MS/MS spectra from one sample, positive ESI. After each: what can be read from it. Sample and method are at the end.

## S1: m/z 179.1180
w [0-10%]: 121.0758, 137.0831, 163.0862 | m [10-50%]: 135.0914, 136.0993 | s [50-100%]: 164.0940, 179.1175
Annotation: Assigned ions: 135.0914 C8H11N2+, 121.0758 C7H9N2+. Composition C10H15N2O+; not identified further. RT = 2.5 min

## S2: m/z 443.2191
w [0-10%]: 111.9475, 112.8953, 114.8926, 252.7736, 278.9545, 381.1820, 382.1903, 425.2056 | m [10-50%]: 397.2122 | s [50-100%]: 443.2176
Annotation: Not annotated. RT = 3.7 min

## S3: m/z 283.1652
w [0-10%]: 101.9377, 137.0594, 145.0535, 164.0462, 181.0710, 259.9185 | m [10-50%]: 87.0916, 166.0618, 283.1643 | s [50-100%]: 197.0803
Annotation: Fragments: 197.0803 C10H13O4+, 137.0594 C8H9O2+, 87.0916 C4H11N2+. Likely formula C14H22N2O4 ([M+H]+, ion C14H23N2O4+). RT = 3.9 min

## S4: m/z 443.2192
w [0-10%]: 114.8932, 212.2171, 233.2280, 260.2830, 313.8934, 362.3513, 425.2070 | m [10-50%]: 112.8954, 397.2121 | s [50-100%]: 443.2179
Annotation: No annotation. RT = 4.0 min

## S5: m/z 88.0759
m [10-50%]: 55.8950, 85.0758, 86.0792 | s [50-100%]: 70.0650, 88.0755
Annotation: Likely formula C4H9NO ([M+H]+, ion C4H10NO+). RT = 8.1 min.
Possible structures for C4H9NO [M+H]+ (probability): 2-(1-Aziridinyl)ethanol, OCCN1CC1 (25%) | 1-aminocyclobutan-1-ol, NC1(O)CCC1 (4%) | 2-aminobut-3-en-2-ol, C=CC(C)(N)O (3%) | none of these (68%)

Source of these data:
Acquired on: Thermo Fusion
Sample metadata: material: metabolite standards; run type: standard; method: positive ion mode
Study: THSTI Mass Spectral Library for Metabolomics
